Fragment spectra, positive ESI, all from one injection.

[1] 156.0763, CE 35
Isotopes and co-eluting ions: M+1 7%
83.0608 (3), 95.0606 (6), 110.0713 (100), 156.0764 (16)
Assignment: histidine, NC(Cc1c[nH]cn1)C(=O)O; C6H9N3O2, [M+H]+. No standard was run. tR 6.9 min.
Peaks:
  95.0606 C5H7N2+
  110.0713 C5H8N3+ histidine immonium
  156.0764 C6H10N3O2+ precursor
Chance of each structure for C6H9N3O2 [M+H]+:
  histidine, NC(Cc1c[nH]cn1)C(=O)O 91%
  something else 9%

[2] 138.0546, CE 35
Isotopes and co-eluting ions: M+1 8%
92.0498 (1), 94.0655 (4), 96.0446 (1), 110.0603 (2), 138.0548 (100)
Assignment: The ion is C7H8NO2+. tR 5.0 min.
Peaks:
  92.0498 C6H6N+
  94.0655 C6H8N+
  96.0446 C5H6NO+
  110.0603 C6H8NO+
  138.0548 C7H8NO2+ precursor

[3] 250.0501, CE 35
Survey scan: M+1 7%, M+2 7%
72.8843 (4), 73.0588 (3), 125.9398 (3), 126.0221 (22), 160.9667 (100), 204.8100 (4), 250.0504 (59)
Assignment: The ion is C7H17KNO4S+. This ion alone may not settle the call. tR 6.4 min.
Peaks:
  126.0221 C2H8NO3S+
  160.9667 C3H6KO3S+
  250.0504 C7H17KNO4S+ precursor

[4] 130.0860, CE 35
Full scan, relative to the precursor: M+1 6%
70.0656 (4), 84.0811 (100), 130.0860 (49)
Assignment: Ion C6H12NO2+, likely [M+H]+ of C6H11NO2; structure open. Class: Carboxylic acids and derivatives. tR 5.7 min.
Peaks:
  70.0656 C4H8N+
  84.0811 C5H10N+
  130.0860 C6H12NO2+ precursor
Chance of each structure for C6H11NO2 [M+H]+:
  Pipecolic acid, O=C(O)C1CCCCN1 33%
  something else 67%

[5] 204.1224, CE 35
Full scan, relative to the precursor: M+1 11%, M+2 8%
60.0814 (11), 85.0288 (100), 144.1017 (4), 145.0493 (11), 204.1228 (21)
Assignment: The ion is C9H18NO4+. Class: Carboxylic acids and derivatives. tR 4.5 min.
Peaks:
  60.0814 C3H10N+
  85.0288 C4H5O2+
  144.1017 C7H14NO2+
  145.0493 C6H9O4+
  204.1228 C9H18NO4+ precursor

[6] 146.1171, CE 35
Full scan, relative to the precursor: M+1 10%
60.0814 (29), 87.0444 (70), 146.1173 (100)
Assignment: The ion is C7H16NO2+. tR 6.1 min.
Peaks:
  60.0814 C3H10N+
  87.0444 C4H7O2+
  146.1173 C7H16NO2+ precursor

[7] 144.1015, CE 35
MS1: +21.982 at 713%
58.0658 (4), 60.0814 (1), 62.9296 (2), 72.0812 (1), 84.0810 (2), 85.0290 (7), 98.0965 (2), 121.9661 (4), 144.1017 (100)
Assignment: The ion is C7H14NO2+. tR 5.1 min.
Peaks:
  58.0658 C3H8N+
  60.0814 C3H10N+
  72.0812 C4H10N+
  84.0810 C5H10N+
  85.0290 C4H5O2+
  98.0965 C6H12N+
  144.1017 C7H14NO2+ precursor

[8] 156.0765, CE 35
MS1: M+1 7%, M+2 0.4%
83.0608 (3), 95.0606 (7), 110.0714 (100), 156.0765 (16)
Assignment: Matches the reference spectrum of histidine. Formula C6H9N3O2, ion [M+H]+, structure NC(Cc1cnc[nH]1)C(=O)O. Regioisomers cannot be ruled out by MS2. (Carboxylic acids and derivatives). tR 6.5 min.
Peaks:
  83.0608 C4H7N2+ from *Cc1cnc[nH]1
  95.0606 C5H7N2+
  110.0714 C5H8N3+ histidine immonium
  156.0765 C6H10N3O2+ precursor

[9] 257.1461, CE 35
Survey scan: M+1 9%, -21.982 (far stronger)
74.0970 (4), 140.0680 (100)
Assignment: The ion is C10H22N2NaO4+. tR 4.6 min.
Peaks:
  74.0970 C4H12N+
  140.0680 C5H11NNaO2+

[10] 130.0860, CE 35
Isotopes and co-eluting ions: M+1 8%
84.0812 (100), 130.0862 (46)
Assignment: The ion is C6H12NO2+. Class: Carboxylic acids and derivatives. tR 5.3 min.
Peaks:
  84.0812 C5H10N+
  130.0862 C6H12NO2+ precursor

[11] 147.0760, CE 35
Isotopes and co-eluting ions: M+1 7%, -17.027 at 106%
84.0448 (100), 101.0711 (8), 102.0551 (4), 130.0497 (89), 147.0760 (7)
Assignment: Glutamine, NC(=O)CCC(N)C(=O)O; C5H10N2O3, [M+H]+. No standard was run. tR 6.9 min.
Peaks:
  84.0448 C4H6NO+
  101.0711 C4H9N2O+
  102.0551 C4H8NO2+
  130.0497 C5H8NO3+
  147.0760 C5H11N2O3+ precursor
Chance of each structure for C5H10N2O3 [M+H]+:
  Glutamine, NC(=O)CCC(N)C(=O)O 91%
  something else 9%

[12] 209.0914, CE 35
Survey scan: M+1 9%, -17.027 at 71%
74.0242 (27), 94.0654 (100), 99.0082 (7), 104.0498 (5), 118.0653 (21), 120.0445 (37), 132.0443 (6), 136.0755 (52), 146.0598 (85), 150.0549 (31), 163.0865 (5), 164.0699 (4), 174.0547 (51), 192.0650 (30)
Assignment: C10H12N2O3, seen as [M+H]+. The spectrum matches Kynurenine, Nc1ccccc1C(=O)CC(N)C(=O)O (MSI level 2). No standard was run, so an isomer is possible. Compound class: Organic oxygen compounds / Organooxygen compounds. tR 4.3 min.
Peaks:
  74.0242 C2H4NO2+
  94.0654 C6H8N+ from *c1ccccc1N
  99.0082 C4H3O3+
  104.0498 C7H6N+
  118.0653 C8H8N+
  120.0445 C7H6NO+ from *C(=O)c1ccccc1N
  132.0443 C8H6NO+
  136.0755 C8H10NO+ from *CC(=O)c1ccccc1N
  146.0598 C9H8NO+
  150.0549 C8H8NO2+
  163.0865 C9H11N2O+
  164.0699 C9H10NO2+
  174.0547 C10H8NO2+
  192.0650 C10H10NO3+

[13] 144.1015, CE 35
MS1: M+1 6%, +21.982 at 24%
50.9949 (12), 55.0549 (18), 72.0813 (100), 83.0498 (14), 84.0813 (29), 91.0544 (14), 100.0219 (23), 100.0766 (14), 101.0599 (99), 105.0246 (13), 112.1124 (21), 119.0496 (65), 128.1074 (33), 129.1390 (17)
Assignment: The ion is C7H14NO2+. tR 5.5 min.
Peaks:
  55.0549 C4H7+
  72.0813 C4H10N+
  83.0498 C5H7O+
  84.0813 C5H10N+
  91.0544 C7H7+
  100.0766 C5H10NO+
  101.0599 C5H9O2+

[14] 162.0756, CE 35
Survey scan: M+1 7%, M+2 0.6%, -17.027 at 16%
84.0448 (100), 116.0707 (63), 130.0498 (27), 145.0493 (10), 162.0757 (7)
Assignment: C6H11NO4, seen as [M+H]+. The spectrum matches Glutamic acid gamma methyl ester, COC(=O)CCC(N)C(=O)O (MSI level 2). tR 4.3 min.
Peaks:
  84.0448 C4H6NO+
  116.0707 C5H10NO2+
  130.0498 C5H8NO3+
  145.0493 C6H9O4+
  162.0757 C6H12NO4+ precursor

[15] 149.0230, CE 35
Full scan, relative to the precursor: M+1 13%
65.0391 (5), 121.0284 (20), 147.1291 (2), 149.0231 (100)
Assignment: The ion is C8H5O3+. tR 6.0 min.
Peaks:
  65.0391 C5H5+
  121.0284 C7H5O2+
  149.0231 C8H5O3+ precursor

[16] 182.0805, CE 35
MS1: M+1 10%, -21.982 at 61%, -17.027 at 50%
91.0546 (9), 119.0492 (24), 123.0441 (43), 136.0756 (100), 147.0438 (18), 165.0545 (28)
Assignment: Neutral formula C9H11NO3 ([M+H]+); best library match Tyrosine, SMILES NC(Cc1ccc(O)cc1)C(=O)O. tR 5.5 min.
Peaks:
  91.0546 C7H7+
  119.0492 C8H7O+
  123.0441 C7H7O2+
  136.0756 C8H10NO+
  147.0438 C9H7O2+
  165.0545 C9H9O3+

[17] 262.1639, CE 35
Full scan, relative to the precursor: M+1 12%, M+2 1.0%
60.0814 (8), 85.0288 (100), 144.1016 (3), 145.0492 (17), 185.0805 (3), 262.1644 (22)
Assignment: Fragments are those of a acylcarnitine. Mass fits CAR 5:0;O, C12H23NO5, as [M+H]+. Only the carbons, unsaturation and extra oxygens of the chain are known. tR 4.4 min.
Peaks:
  60.0814 C3H10N+
  85.0288 C4H5O2+
  145.0492 C6H9O4+
  262.1644 C12H24NO5+ precursor

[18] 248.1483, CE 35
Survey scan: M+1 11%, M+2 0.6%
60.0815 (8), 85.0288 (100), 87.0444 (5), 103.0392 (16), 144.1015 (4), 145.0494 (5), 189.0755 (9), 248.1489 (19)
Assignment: C11H21NO5, seen as [M+H]+: CAR 4:0;O. tR 5.0 min.
Peaks:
  60.0815 C3H10N+
  85.0288 C4H5O2+
  103.0392 C4H7O3+
  144.1015 C7H14NO2+
  189.0755 C8H13O5+
  248.1489 C11H22NO5+ precursor

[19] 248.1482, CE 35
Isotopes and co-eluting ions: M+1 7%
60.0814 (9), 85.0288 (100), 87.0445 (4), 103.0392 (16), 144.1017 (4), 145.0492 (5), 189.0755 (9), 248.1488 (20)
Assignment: Lipid CAR 4:0;O (C11H21NO5, [M+H]+), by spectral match. tR 4.6 min.
Peaks:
  60.0814 C3H10N+
  85.0288 C4H5O2+
  103.0392 C4H7O3+
  144.1017 C7H14NO2+
  189.0755 C8H13O5+
  248.1488 C11H22NO5+ precursor

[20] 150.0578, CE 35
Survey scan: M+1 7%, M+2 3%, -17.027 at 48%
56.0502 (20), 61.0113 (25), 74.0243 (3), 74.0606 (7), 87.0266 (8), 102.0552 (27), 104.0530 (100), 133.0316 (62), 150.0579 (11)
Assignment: Methionine, C5H11NO2S, [M+H]+, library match (level 2). SMILES CSCCC(N)C(=O)O. Belongs to Organic acids and derivatives > Carboxylic acids and derivatives. tR 4.4 min.
Peaks:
  56.0502 C3H6N+
  61.0113 C2H5S+
  74.0243 C2H4NO2+
  74.0606 C3H8NO+
  87.0266 C4H7S+
  102.0552 C4H8NO2+
  104.0530 C4H10NS+
  133.0316 C5H9O2S+
  150.0579 C5H12NO2S+ precursor

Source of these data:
Sample origin: Mus musculus
Instrument: Thermo Q Exactive Orbitrap
Preparation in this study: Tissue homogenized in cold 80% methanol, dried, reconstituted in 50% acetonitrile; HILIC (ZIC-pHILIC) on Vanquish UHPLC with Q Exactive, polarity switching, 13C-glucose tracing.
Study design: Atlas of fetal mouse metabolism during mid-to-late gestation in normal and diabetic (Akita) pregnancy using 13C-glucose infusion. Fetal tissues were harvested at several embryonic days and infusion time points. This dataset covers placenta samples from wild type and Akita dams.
Material: placenta
Genotype: Akita (diabetic dam)
Method: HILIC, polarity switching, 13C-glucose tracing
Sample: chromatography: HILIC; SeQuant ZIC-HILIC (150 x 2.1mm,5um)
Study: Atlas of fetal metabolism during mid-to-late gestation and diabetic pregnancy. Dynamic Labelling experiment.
